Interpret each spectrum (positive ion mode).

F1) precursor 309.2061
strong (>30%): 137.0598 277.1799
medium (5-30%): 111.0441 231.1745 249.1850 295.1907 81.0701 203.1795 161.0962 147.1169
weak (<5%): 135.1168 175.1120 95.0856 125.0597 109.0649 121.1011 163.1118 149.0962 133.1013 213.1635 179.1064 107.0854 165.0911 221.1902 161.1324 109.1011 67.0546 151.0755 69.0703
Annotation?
Composition C18H29O4+; not identified further. Retention time: 410 s.
Peaks: 81.0701 = C6H9+ | 95.0856 = C7H11+ | 111.0441 = C6H7O2+ | 135.1168 = C10H15+ | 137.0598 = C8H9O2+ | 147.1169 = C11H15+ | 161.0962 = C11H13O+ | 175.1120 = C12H15O+ | 203.1795 = C15H23+ | 231.1745 = C16H23O+ (loss of C2H6O3) | 249.1850 = C16H25O2+ (loss of C2H4O2) | 277.1799 = C17H25O3+ (loss of CH4O) | 295.1907 = C17H27O4+ (loss of CH2)

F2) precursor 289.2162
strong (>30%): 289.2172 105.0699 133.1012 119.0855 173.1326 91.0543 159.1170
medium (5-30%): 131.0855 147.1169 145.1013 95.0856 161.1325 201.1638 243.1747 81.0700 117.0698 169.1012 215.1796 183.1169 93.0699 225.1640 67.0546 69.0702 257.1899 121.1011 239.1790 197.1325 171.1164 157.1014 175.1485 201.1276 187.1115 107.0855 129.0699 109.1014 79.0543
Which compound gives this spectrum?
Composition C19H29O2+; not identified further. Retention time: 402 s.
Peaks: 67.0546 = C5H7+ | 69.0702 = C5H9+ | 79.0543 = C6H7+ | 81.0700 = C6H9+ | 91.0543 = C7H7+ | 93.0699 = C7H9+ | 95.0856 = C7H11+ | 105.0699 = C8H9+ | 107.0855 = C8H11+ | 109.1014 = C8H13+ | 117.0698 = C9H9+ | 119.0855 = C9H11+ | 121.1011 = C9H13+ | 129.0699 = C10H9+ | 131.0855 = C10H11+ | 133.1012 = C10H13+ | 145.1013 = C11H13+ | 147.1169 = C11H15+ | 157.1014 = C12H13+ | 159.1170 = C12H15+ | 161.1325 = C12H17+ | 171.1164 = C13H15+ | 173.1326 = C13H17+ | 175.1485 = C13H19+ | 187.1115 = C13H15O+ | 201.1276 = C14H17O+ (loss of C5H12O) | 201.1638 = C15H21+ (loss of C4H8O2) | 215.1796 = C16H23+ (loss of C3H6O2) | 225.1640 = C17H21+ (loss of C2H8O2) | 239.1790 = C18H23+ (loss of CH6O2) | 243.1747 = C17H23O+ (loss of C2H6O) | 257.1899 = C18H25O+ (loss of CH4O) | 289.2172 = precursor

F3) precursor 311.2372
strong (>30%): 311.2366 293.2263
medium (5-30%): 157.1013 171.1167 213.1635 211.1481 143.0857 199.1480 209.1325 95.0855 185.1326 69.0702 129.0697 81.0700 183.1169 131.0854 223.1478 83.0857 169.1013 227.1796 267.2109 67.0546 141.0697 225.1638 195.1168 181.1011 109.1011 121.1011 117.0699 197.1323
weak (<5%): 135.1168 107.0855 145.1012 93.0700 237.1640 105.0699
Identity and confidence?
Composition C22H31O+; not identified further. Retention time: 400 s.
Peaks: 67.0546 = C5H7+ | 69.0702 = C5H9+ | 81.0700 = C6H9+ | 83.0857 = C6H11+ | 93.0700 = C7H9+ | 95.0855 = C7H11+ | 105.0699 = C8H9+ | 107.0855 = C8H11+ | 109.1011 = C8H13+ | 117.0699 = C9H9+ | 121.1011 = C9H13+ | 129.0697 = C10H9+ | 131.0854 = C10H11+ | 135.1168 = C10H15+ | 141.0697 = C11H9+ | 143.0857 = C11H11+ | 145.1012 = C11H13+ | 157.1013 = C12H13+ | 169.1013 = C13H13+ | 171.1167 = C13H15+ | 181.1011 = C14H13+ | 183.1169 = C14H15+ | 185.1326 = C14H17+ | 195.1168 = C15H15+ | 197.1323 = C15H17+ | 199.1480 = C15H19+ | 209.1325 = C16H17+ | 211.1481 = C16H19+ | 213.1635 = C16H21+ (loss of C6H10O) | 223.1478 = C17H19+ (loss of C5H12O) | 225.1638 = C17H21+ (loss of C5H10O) | 227.1796 = C17H23+ (loss of C5H8O) | 237.1640 = C18H21+ (loss of C4H10O) | 267.2109 = C20H27+ (loss of C2H4O) | 293.2263 = C22H29+ (loss of H2O) | 311.2366 = precursor

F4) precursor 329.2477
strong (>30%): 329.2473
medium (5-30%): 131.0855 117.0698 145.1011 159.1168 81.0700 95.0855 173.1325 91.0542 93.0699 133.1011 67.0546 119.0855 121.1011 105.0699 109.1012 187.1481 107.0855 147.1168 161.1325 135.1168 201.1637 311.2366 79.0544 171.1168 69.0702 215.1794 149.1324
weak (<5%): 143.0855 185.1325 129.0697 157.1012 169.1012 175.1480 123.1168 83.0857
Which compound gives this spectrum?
Composition C22H33O2+; not identified further. Retention time: 400 s.
Peaks: 67.0546 = C5H7+ | 69.0702 = C5H9+ | 79.0544 = C6H7+ | 81.0700 = C6H9+ | 83.0857 = C6H11+ | 91.0542 = C7H7+ | 93.0699 = C7H9+ | 95.0855 = C7H11+ | 105.0699 = C8H9+ | 107.0855 = C8H11+ | 109.1012 = C8H13+ | 117.0698 = C9H9+ | 119.0855 = C9H11+ | 121.1011 = C9H13+ | 123.1168 = C9H15+ | 129.0697 = C10H9+ | 131.0855 = C10H11+ | 133.1011 = C10H13+ | 135.1168 = C10H15+ | 143.0855 = C11H11+ | 145.1011 = C11H13+ | 147.1168 = C11H15+ | 149.1324 = C11H17+ | 157.1012 = C12H13+ | 159.1168 = C12H15+ | 161.1325 = C12H17+ | 169.1012 = C13H13+ | 171.1168 = C13H15+ | 173.1325 = C13H17+ | 175.1480 = C13H19+ | 185.1325 = C14H17+ | 187.1481 = C14H19+ | 201.1637 = C15H21+ | 215.1794 = C16H23+ | 311.2366 = C22H31O+ (loss of H2O) | 329.2473 = precursor

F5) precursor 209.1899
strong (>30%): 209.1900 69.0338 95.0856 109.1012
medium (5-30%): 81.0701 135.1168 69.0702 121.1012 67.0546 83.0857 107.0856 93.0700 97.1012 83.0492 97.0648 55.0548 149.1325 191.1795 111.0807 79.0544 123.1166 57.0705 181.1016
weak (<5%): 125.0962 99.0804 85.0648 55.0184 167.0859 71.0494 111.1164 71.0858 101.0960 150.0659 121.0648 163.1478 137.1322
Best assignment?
Composition C14H25O+; not identified further. Likely class: Fatty Acyls. Retention time: 408 s.
Peaks: 55.0184 = C3H3O+ | 55.0548 = C4H7+ | 57.0705 = C4H9+ | 67.0546 = C5H7+ | 69.0338 = C4H5O+ | 69.0702 = C5H9+ | 71.0494 = C4H7O+ | 71.0858 = C5H11+ | 79.0544 = C6H7+ | 81.0701 = C6H9+ | 83.0492 = C5H7O+ | 83.0857 = C6H11+ | 85.0648 = C5H9O+ | 93.0700 = C7H9+ | 95.0856 = C7H11+ | 97.0648 = C6H9O+ | 97.1012 = C7H13+ | 99.0804 = C6H11O+ | 101.0960 = C6H13O+ | 107.0856 = C8H11+ | 109.1012 = C8H13+ | 111.0807 = C7H11O+ (loss of C7H14) | 111.1164 = C8H15+ (loss of C6H10O) | 121.1012 = C9H13+ (loss of C5H12O) | 123.1166 = C9H15+ (loss of C5H10O) | 125.0962 = C8H13O+ (loss of C6H12) | 135.1168 = C10H15+ (loss of C4H10O) | 149.1325 = C11H17+ (loss of C3H8O) | 191.1795 = C14H23+ (loss of H2O) | 209.1900 = precursor

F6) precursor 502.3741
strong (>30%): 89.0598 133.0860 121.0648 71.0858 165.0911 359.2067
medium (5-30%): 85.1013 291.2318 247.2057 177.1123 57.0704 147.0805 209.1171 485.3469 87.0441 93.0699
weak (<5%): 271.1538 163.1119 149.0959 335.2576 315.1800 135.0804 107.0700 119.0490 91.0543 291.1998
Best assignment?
Composition C27H52NO7+; not identified further. Retention time: 416 s.
Peaks: 57.0704 = C4H9+ | 71.0858 = C5H11+ | 85.1013 = C6H13+ | 87.0441 = C4H7O2+ | 93.0699 = C7H9+ | 121.0648 = C8H9O+ | 147.0805 = C10H11O+ | 165.0911 = C10H13O2+ | 209.1171 = C12H17O3+ | 247.2057 = C17H27O+ | 359.2067 = C18H31O7+ | 485.3469 = C27H49O7+ (loss of NH3)

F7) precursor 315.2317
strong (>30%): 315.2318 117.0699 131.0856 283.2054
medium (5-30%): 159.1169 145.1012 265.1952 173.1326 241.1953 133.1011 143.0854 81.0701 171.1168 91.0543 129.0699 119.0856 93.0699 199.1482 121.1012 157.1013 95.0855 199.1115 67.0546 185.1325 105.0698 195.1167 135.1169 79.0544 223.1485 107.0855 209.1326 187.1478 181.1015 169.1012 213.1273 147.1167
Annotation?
Composition C21H31O2+; not identified further. Retention time: 409 s.
Peaks: 67.0546 = C5H7+ | 79.0544 = C6H7+ | 81.0701 = C6H9+ | 91.0543 = C7H7+ | 93.0699 = C7H9+ | 95.0855 = C7H11+ | 105.0698 = C8H9+ | 107.0855 = C8H11+ | 117.0699 = C9H9+ | 119.0856 = C9H11+ | 121.1012 = C9H13+ | 129.0699 = C10H9+ | 131.0856 = C10H11+ | 133.1011 = C10H13+ | 135.1169 = C10H15+ | 143.0854 = C11H11+ | 145.1012 = C11H13+ | 147.1167 = C11H15+ | 157.1013 = C12H13+ | 159.1169 = C12H15+ | 169.1012 = C13H13+ | 171.1168 = C13H15+ | 173.1326 = C13H17+ | 185.1325 = C14H17+ | 187.1478 = C14H19+ | 199.1115 = C14H15O+ | 199.1482 = C15H19+ | 213.1273 = C15H17O+ | 241.1953 = C18H25+ (loss of C3H6O2) | 265.1952 = C20H25+ (loss of CH6O2) | 283.2054 = C20H27O+ (loss of CH4O) | 315.2318 = precursor

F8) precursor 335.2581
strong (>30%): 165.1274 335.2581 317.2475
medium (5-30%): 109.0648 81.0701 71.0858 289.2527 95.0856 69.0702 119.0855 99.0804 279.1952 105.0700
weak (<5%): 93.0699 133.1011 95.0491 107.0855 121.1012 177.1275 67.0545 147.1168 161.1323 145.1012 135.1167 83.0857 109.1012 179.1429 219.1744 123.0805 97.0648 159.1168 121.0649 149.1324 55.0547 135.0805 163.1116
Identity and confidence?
Composition C21H35O3+; not identified further. Retention time: 405 s.
Peaks: 67.0545 = C5H7+ | 69.0702 = C5H9+ | 71.0858 = C5H11+ | 81.0701 = C6H9+ | 93.0699 = C7H9+ | 95.0491 = C6H7O+ | 95.0856 = C7H11+ | 99.0804 = C6H11O+ | 105.0700 = C8H9+ | 107.0855 = C8H11+ | 109.0648 = C7H9O+ | 119.0855 = C9H11+ | 121.1012 = C9H13+ | 133.1011 = C10H13+ | 165.1274 = C11H17O+ | 177.1275 = C12H17O+ | 279.1952 = C17H27O3+ (loss of C4H8) | 289.2527 = C20H33O+ (loss of CH2O2) | 317.2475 = C21H33O2+ (loss of H2O) | 335.2581 = precursor

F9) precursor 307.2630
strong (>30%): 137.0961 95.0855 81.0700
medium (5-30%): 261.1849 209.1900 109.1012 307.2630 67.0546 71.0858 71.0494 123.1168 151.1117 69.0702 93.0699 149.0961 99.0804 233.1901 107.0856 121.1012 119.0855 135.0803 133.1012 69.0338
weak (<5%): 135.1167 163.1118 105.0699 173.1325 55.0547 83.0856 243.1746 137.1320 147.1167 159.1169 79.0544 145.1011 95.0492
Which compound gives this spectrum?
Composition C20H35O2+; not identified further. Retention time: 406 s.
Peaks: 55.0547 = C4H7+ | 67.0546 = C5H7+ | 69.0338 = C4H5O+ | 69.0702 = C5H9+ | 71.0494 = C4H7O+ | 71.0858 = C5H11+ | 81.0700 = C6H9+ | 93.0699 = C7H9+ | 95.0855 = C7H11+ | 99.0804 = C6H11O+ | 105.0699 = C8H9+ | 107.0856 = C8H11+ | 109.1012 = C8H13+ | 119.0855 = C9H11+ | 121.1012 = C9H13+ | 123.1168 = C9H15+ | 133.1012 = C10H13+ | 135.0803 = C9H11O+ | 135.1167 = C10H15+ | 137.0961 = C9H13O+ | 149.0961 = C10H13O+ | 151.1117 = C10H15O+ | 163.1118 = C11H15O+ | 209.1900 = C14H25O+ (loss of C6H10O) | 233.1901 = C16H25O+ (loss of C4H10O) | 307.2630 = precursor

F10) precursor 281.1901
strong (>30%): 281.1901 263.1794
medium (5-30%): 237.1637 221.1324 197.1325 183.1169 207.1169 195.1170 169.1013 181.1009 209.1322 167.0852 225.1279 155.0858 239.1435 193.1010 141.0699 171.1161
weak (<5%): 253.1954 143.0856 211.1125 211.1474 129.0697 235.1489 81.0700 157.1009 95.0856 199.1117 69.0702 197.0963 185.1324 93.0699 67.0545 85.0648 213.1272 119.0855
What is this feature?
Composition C20H25O+; not identified further. Retention time: 402 s.
Peaks: 67.0545 = C5H7+ | 69.0702 = C5H9+ | 81.0700 = C6H9+ | 85.0648 = C5H9O+ | 93.0699 = C7H9+ | 95.0856 = C7H11+ | 119.0855 = C9H11+ | 129.0697 = C10H9+ | 141.0699 = C11H9+ | 143.0856 = C11H11+ | 155.0858 = C12H11+ | 157.1009 = C12H13+ | 167.0852 = C13H11+ | 169.1013 = C13H13+ | 171.1161 = C13H15+ | 181.1009 = C14H13+ | 183.1169 = C14H15+ (loss of C6H10O) | 185.1324 = C14H17+ (loss of C6H8O) | 193.1010 = C15H13+ (loss of C5H12O) | 195.1170 = C15H15+ (loss of C5H10O) | 197.0963 = C14H13O+ (loss of C6H12) | 197.1325 = C15H17+ (loss of C5H8O) | 199.1117 = C14H15O+ (loss of C6H10) | 207.1169 = C16H15+ (loss of C4H10O) | 209.1322 = C16H17+ (loss of C4H8O) | 211.1125 = C15H15O+ (loss of C5H10) | 211.1474 = C16H19+ (loss of C4H6O) | 213.1272 = C15H17O+ (loss of C5H8) | 221.1324 = C17H17+ (loss of C3H8O) | 225.1279 = C16H17O+ (loss of C4H8) | 235.1489 = C18H19+ (loss of C2H6O) | 237.1637 = C18H21+ (loss of C2H4O) | 239.1435 = C17H19O+ (loss of C3H6) | 253.1954 = C19H25+ (loss of CO) | 263.1794 = C20H23+ (loss of H2O) | 281.1901 = precursor

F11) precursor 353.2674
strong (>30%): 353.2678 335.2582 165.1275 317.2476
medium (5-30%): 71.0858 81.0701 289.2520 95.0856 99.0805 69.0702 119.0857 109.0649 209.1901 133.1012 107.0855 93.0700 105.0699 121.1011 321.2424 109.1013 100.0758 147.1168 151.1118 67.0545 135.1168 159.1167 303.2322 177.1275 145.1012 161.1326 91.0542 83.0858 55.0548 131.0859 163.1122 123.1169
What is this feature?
Ion C21H37O4+, likely [M+H]+ of C21H36O4; structure open. Retention time: 403 s.
Peaks: 55.0548 = C4H7+ | 67.0545 = C5H7+ | 69.0702 = C5H9+ | 71.0858 = C5H11+ | 81.0701 = C6H9+ | 83.0858 = C6H11+ | 91.0542 = C7H7+ | 93.0700 = C7H9+ | 95.0856 = C7H11+ | 99.0805 = C6H11O+ | 105.0699 = C8H9+ | 107.0855 = C8H11+ | 109.0649 = C7H9O+ | 109.1013 = C8H13+ | 119.0857 = C9H11+ | 121.1011 = C9H13+ | 123.1169 = C9H15+ | 131.0859 = C10H11+ | 133.1012 = C10H13+ | 135.1168 = C10H15+ | 145.1012 = C11H13+ | 147.1168 = C11H15+ | 151.1118 = C10H15O+ | 159.1167 = C12H15+ | 161.1326 = C12H17+ | 163.1122 = C11H15O+ | 165.1275 = C11H17O+ | 177.1275 = C12H17O+ | 209.1901 = C14H25O+ | 289.2520 = C20H33O+ (loss of CH2O2 + H2O) | 303.2322 = C20H31O2+ (loss of CH6O2) | 317.2476 = C21H33O2+ (loss of 2 H2O) | 321.2424 = C20H33O3+ (loss of CH4O) | 335.2582 = C21H35O3+ (loss of H2O) | 353.2678 = precursor

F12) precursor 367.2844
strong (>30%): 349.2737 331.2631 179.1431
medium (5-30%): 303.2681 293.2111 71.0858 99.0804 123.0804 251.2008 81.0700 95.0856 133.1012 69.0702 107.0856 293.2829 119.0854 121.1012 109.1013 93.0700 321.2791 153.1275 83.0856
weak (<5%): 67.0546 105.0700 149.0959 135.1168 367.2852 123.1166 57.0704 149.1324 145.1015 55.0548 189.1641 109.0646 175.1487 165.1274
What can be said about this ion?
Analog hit: FA 18:2;O | [M+H]+ | delta +70.0419 | +C4H6O. 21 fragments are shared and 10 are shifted. So [M+H]+ of C22H38O4. The scaffold is a hypothesis. Retention time: 404 s.
Peaks: 81.0700 = C6H9+ | 83.0856 = C6H11+ | 93.0700 = C7H9+ | 95.0856 = C7H11+ | 99.0804 = C6H11O+ | 105.0700 = C8H9+ | 107.0856 = C8H11+ | 109.1013 = C8H13+ | 119.0854 = C9H11+ | 121.1012 = C9H13+ | 123.1166 = C9H15+ | 133.1012 = C10H13+ | 135.1168 = C10H15+ | 145.1015 = C11H13+ | 149.0959 = C10H13O+ | 149.1324 = C11H17+ | 153.1275 = C10H17O+ | 165.1274 = C11H17O+ | 175.1487 = C13H19+ | 179.1431 = C12H19O+ | 251.2008 = C16H27O2+ | 293.2111 = C18H29O3+ (loss of C4H10O) | 303.2681 = C21H35O+ (loss of CH2O2 + H2O) | 321.2791 = C21H37O2+ (loss of CH2O2) | 331.2631 = C22H35O2+ (loss of 2 H2O) | 349.2737 = C22H37O3+ (loss of H2O) | 367.2852 = precursor

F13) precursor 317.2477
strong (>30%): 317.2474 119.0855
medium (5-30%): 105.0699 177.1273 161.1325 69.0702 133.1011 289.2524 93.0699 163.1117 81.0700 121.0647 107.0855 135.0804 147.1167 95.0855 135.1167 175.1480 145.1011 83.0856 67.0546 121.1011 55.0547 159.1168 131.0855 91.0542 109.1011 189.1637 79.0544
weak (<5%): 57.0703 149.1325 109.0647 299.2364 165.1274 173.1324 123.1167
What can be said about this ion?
Composition C21H33O2+; not identified further. Possibly an in-source product of F8. Retention time: 404 s.
Peaks: 55.0547 = C4H7+ | 57.0703 = C4H9+ | 67.0546 = C5H7+ | 69.0702 = C5H9+ | 79.0544 = C6H7+ | 81.0700 = C6H9+ | 83.0856 = C6H11+ | 91.0542 = C7H7+ | 93.0699 = C7H9+ | 95.0855 = C7H11+ | 105.0699 = C8H9+ | 107.0855 = C8H11+ | 109.0647 = C7H9O+ | 109.1011 = C8H13+ | 119.0855 = C9H11+ | 121.0647 = C8H9O+ | 121.1011 = C9H13+ | 123.1167 = C9H15+ | 131.0855 = C10H11+ | 133.1011 = C10H13+ | 135.0804 = C9H11O+ | 135.1167 = C10H15+ | 145.1011 = C11H13+ | 147.1167 = C11H15+ | 149.1325 = C11H17+ | 159.1168 = C12H15+ | 161.1325 = C12H17+ | 163.1117 = C11H15O+ | 165.1274 = C11H17O+ | 173.1324 = C13H17+ | 175.1480 = C13H19+ | 177.1273 = C12H17O+ | 189.1637 = C14H21+ | 289.2524 = C20H33O+ (loss of CO) | 299.2364 = C21H31O+ (loss of H2O) | 317.2474 = precursor

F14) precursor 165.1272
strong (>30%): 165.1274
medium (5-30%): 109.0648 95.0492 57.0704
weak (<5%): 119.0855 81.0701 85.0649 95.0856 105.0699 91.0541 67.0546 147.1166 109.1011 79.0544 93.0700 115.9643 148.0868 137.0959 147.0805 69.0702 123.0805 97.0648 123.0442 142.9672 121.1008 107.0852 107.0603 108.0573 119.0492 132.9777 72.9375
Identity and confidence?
Composition C11H17O+; not identified further. Co-elutes with F8, which gives this ion as a fragment: possibly formed in the source. Retention time: 407 s.
Peaks: 57.0704 = C4H9+ | 67.0546 = C5H7+ (loss of C6H10O) | 79.0544 = C6H7+ (loss of C5H10O) | 81.0701 = C6H9+ (loss of C5H8O) | 85.0649 = C5H9O+ (loss of C6H8) | 91.0541 = C7H7+ (loss of C4H10O) | 93.0700 = C7H9+ (loss of C4H8O) | 95.0492 = C6H7O+ (loss of C5H10) | 95.0856 = C7H11+ (loss of C4H6O) | 105.0699 = C8H9+ (loss of C3H8O) | 109.0648 = C7H9O+ (loss of C4H8) | 109.1011 = C8H13+ (loss of C3H4O) | 119.0855 = C9H11+ (loss of C2H6O) | 137.0959 = C9H13O+ (loss of C2H4) | 147.1166 = C11H15+ (loss of H2O) | 165.1274 = precursor

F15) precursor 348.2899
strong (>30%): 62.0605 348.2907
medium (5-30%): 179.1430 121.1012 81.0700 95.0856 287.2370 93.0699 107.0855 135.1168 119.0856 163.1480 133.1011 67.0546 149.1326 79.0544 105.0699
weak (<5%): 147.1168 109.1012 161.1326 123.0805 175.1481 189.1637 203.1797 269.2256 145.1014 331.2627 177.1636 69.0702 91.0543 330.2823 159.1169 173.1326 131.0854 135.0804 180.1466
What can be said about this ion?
Fragments are those of a N-acylethanolamine. Mass fits NAE 20:4, C22H37NO2, as [M+H]+. The chain is known only by its carbons and double bonds. Retention time: 412 s.
Peaks: 62.0605 = C2H8NO+ | 67.0546 = C5H7+ | 79.0544 = C6H7+ | 81.0700 = C6H9+ | 93.0699 = C7H9+ | 95.0856 = C7H11+ | 105.0699 = C8H9+ | 107.0855 = C8H11+ | 109.1012 = C8H13+ | 119.0856 = C9H11+ | 121.1012 = C9H13+ | 123.0805 = C8H11O+ | 133.1011 = C10H13+ | 135.1168 = C10H15+ | 147.1168 = C11H15+ | 149.1326 = C11H17+ | 161.1326 = C12H17+ | 163.1480 = C12H19+ | 175.1481 = C13H19+ | 179.1430 = C12H19O+ | 189.1637 = C14H21+ | 203.1797 = C15H23+ | 287.2370 = C20H31O+ (loss of C2H7NO) | 348.2907 = precursor

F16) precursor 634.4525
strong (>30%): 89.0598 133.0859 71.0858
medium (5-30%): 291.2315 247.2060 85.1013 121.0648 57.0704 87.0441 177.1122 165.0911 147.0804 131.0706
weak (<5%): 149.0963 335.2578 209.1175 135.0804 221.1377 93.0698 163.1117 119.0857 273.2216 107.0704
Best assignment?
[M+NH4]+ of Nonoxynol-9 (C33H60O10); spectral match. CCCCCCCCCc1ccc(OCCOCCOCCOCCOCCOCCOCCOCCOCCO)cc1. Retention time: 413 s.
Peaks: 57.0704 = C4H9+ (*CCCC) | 71.0858 = C5H11+ (*CCCCC) | 85.1013 = C6H13+ (*CCCCCC) | 87.0441 = C4H7O2+ | 89.0598 = C4H9O2+ (*CCOCCO) | 93.0698 = C7H9+ | 107.0704 = C4H11O3+ (*OCCOCCO) | 119.0857 = C9H11+ | 121.0648 = C8H9O+ | 131.0706 = C6H11O3+ | 133.0859 = C6H13O3+ (*CCOCCOCCO) | 135.0804 = C9H11O+ | 147.0804 = C10H11O+ | 149.0963 = C10H13O+ | 163.1117 = C11H15O+ | 165.0911 = C10H13O2+ | 177.1122 = C8H17O4+ (*CCOCCOCCOCCO) | 209.1175 = C12H17O3+ | 221.1377 = C10H21O5+ (*CCOCCOCCOCCOCCO) | 247.2060 = C17H27O+ (*CCOc1ccc(CCCCCCCCC)cc1) | 273.2216 = C19H29O+ | 291.2315 = C19H31O2+ (*CCOCCOc1ccc(CCCCCCCCC)cc1) | 335.2578 = C21H35O3+ (*CCOCCOCCOc1ccc(CCCCCCCCC)cc1)

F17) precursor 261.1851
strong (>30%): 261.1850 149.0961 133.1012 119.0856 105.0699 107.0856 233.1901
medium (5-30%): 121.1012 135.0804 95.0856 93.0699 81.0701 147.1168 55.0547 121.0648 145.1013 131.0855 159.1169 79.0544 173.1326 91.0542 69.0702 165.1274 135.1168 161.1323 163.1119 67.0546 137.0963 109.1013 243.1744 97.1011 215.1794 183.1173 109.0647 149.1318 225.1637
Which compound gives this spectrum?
Composition C17H25O2+; not identified further. Retention time: 406 s.
Peaks: 55.0547 = C4H7+ | 67.0546 = C5H7+ | 69.0702 = C5H9+ | 79.0544 = C6H7+ | 81.0701 = C6H9+ | 91.0542 = C7H7+ | 93.0699 = C7H9+ | 95.0856 = C7H11+ | 97.1011 = C7H13+ | 105.0699 = C8H9+ | 107.0856 = C8H11+ | 109.0647 = C7H9O+ | 109.1013 = C8H13+ | 119.0856 = C9H11+ | 121.0648 = C8H9O+ | 121.1012 = C9H13+ | 131.0855 = C10H11+ | 133.1012 = C10H13+ | 135.0804 = C9H11O+ | 135.1168 = C10H15+ | 137.0963 = C9H13O+ | 145.1013 = C11H13+ | 147.1168 = C11H15+ | 149.0961 = C10H13O+ | 149.1318 = C11H17+ | 159.1169 = C12H15+ | 161.1323 = C12H17+ | 163.1119 = C11H15O+ (loss of C6H10O) | 165.1274 = C11H17O+ (loss of C6H8O) | 173.1326 = C13H17+ (loss of C4H8O2) | 183.1173 = C14H15+ (loss of C3H10O2) | 215.1794 = C16H23+ (loss of CH2O2) | 225.1637 = C17H21+ (loss of 2 H2O) | 233.1901 = C16H25O+ (loss of CO) | 243.1744 = C17H23O+ (loss of H2O) | 261.1850 = precursor

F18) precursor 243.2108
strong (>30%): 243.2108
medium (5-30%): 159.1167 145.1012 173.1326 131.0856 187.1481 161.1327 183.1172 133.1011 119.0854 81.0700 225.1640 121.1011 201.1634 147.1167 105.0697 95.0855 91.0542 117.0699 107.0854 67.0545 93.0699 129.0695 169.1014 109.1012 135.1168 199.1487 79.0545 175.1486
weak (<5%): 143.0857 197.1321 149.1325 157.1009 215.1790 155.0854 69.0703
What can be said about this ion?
Composition C18H27+; not identified further. Retention time: 399 s.
Ranked candidates for C18H28O [M+H-H2O]+: CCC=CCC=CCC=CC=CC(O)CC=CCC (in silico): 4% | CCC=CCC=CC=CC(O)CC=CCC=CCC (in silico): 3% | CCC=CCC=CCC=CCC=CC=CC(O)CC (in silico): 3% | something else: 90%
Peaks: 67.0545 = C5H7+ | 69.0703 = C5H9+ | 79.0545 = C6H7+ | 81.0700 = C6H9+ | 91.0542 = C7H7+ | 93.0699 = C7H9+ | 95.0855 = C7H11+ | 105.0697 = C8H9+ | 107.0854 = C8H11+ | 109.1012 = C8H13+ | 117.0699 = C9H9+ | 119.0854 = C9H11+ | 121.1011 = C9H13+ | 129.0695 = C10H9+ | 131.0856 = C10H11+ | 133.1011 = C10H13+ | 135.1168 = C10H15+ | 143.0857 = C11H11+ | 145.1012 = C11H13+ (loss of C7H14) | 147.1167 = C11H15+ (loss of C7H12) | 149.1325 = C11H17+ (loss of C7H10) | 157.1009 = C12H13+ (loss of C6H14) | 159.1167 = C12H15+ (loss of C6H12) | 161.1327 = C12H17+ (loss of C6H10) | 173.1326 = C13H17+ (loss of C5H10) | 175.1486 = C13H19+ (loss of C5H8) | 187.1481 = C14H19+ (loss of C4H8) | 199.1487 = C15H19+ (loss of C3H8) | 201.1634 = C15H21+ (loss of C3H6) | 215.1790 = C16H23+ (loss of C2H4) | 243.2108 = precursor

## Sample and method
Source given for the study: environmental samples
Instrument: Q Exactive
Method: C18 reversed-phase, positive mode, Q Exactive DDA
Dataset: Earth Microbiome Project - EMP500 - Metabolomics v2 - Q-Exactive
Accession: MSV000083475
